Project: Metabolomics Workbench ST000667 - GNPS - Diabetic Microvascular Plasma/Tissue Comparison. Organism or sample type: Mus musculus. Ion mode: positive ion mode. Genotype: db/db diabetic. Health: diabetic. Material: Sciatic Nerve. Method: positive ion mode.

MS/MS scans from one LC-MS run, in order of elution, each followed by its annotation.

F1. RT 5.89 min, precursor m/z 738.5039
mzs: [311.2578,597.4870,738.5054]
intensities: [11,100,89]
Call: phosphatidylethanolamine; PE 36:5; C41H72NO8P; [M+H]+.
Fragment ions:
- 738.5054 C41H73NO8P+ precursor
- 311.2578 C19H35O3+

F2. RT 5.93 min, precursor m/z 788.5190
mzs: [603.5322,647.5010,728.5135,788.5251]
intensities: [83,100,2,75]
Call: Fragments are those of a phosphatidylethanolamine. Mass fits PE 40:8, C45H74NO8P, as [M+H]+. Only the total of carbons and double bonds is known.
Fragment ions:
- 788.5251 C45H75NO8P+ precursor
- 603.5322 C39H71O4+

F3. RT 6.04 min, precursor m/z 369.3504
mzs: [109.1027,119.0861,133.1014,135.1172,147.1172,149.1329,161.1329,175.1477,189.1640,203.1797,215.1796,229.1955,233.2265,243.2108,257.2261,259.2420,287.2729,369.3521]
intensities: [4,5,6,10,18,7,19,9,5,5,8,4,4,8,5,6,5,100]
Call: The ion is C27H45+. Class: Steroids and steroid derivatives.
Fragment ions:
- 369.3521 C27H45+ precursor
- 287.2729 C21H35+ (loss of C6H10)
- 259.2420 C19H31+
- 257.2261 C19H29+
- 243.2108 C18H27+
- 233.2265 C17H29+
- 229.1955 C17H25+
- 215.1796 C16H23+
- 203.1797 C15H23+
- 189.1640 C14H21+
- 175.1477 C13H19+
- 161.1329 C12H17+
- 149.1329 C11H17+
- 147.1172 C11H15+
- 135.1172 C10H15+
- 133.1014 C10H13+
- 119.0861 C9H11+

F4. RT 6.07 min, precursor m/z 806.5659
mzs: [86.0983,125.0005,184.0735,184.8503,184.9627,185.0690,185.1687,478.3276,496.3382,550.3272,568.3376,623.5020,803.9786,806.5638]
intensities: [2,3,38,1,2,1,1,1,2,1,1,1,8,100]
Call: PC 38:6, C46H80NO8P, [M+H]+; phosphatidylcholine by its class-specific fragments. Only the total of carbons and double bonds is known.
Fragment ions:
- 806.5638 C46H81NO8P+ precursor
- 496.3382 C24H51NO7P+
- 184.0735 C5H15NO4P+
- 125.0005 C2H6O4P+

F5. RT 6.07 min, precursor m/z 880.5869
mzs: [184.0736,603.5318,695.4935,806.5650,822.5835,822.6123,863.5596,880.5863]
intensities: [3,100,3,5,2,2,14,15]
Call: PI 36:2, C45H83O13P, [M+NH4]+; phosphatidylinositol by its class-specific fragments.
Fragment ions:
- 880.5863 C45H87NO13P+ precursor
- 863.5596 C45H84O13P+ (loss of NH3)
- 603.5318 C39H71O4+

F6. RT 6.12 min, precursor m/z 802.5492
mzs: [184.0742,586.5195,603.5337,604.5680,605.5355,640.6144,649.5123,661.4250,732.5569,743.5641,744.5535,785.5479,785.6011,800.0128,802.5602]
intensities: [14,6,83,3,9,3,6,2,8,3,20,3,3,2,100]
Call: Likely formula C43H80NO10P ([M+H]+, ion C43H81NO10P+).
Fragment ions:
- 802.5602 C43H81NO10P+ precursor
- 744.5535 C41H79NO8P+ (loss of C2H2O2)
- 732.5569 C40H79NO8P+ (loss of C3H2O2)
- 605.5355 C35H73O7+
- 603.5337 C39H71O4+
- 586.5195 C38H68NO3+
- 184.0742 C5H15NO4P+
Structure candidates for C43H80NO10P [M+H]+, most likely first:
- CCCCCCCCC=CCCCCCCCC(=O)OCC(COP(=O)(O)OCC(N)C(=O)OC)OC(=O)CCCCCCCC=CCCCCCCCC, p=0.09
- CCCCCCCCC=CCCCCCCCC(=O)OCC(COP(=O)(O)OC(C)C(N)C(=O)O)OC(=O)CCCCCCCC=CCCCCCCCC, p=0.05
- CCCCCCCCC=CCCCCCCCC(=O)OCC(COP(=O)(O)OCCNCC(=O)O)OC(=O)CCCCCCCC=CCCCCCCCC (in silico), p=0.03
- none of these, p=0.83

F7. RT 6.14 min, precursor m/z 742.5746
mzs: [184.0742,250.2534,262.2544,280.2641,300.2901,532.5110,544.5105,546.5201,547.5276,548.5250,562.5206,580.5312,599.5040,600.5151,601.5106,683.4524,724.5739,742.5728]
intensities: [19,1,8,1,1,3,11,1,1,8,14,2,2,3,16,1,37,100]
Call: [M+H]+ of PC O-34:3, C42H80NO7P (rule-based lipid annotation).
Fragment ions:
- 742.5728 C42H81NO7P+ precursor
- 600.5151 C35H71NO4P+
- 599.5040 C39H67O4+
- 580.5312 C36H70NO4+
- 562.5206 C36H68NO3+
- 544.5105 C36H66NO2+
- 532.5110 C35H66NO2+
- 262.2544 C18H32N+
- 184.0742 C5H15NO4P+

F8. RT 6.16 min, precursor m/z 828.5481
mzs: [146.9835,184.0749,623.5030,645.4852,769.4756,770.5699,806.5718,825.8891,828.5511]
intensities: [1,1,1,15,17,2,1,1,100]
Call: Likely formula C46H80NO8P ([M+Na]+, ion C46H80NNaO8P+).
Fragment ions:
- 828.5511 C46H80NNaO8P+ precursor
- 769.4756 C43H71NaO8P+ (loss of C3H9N)
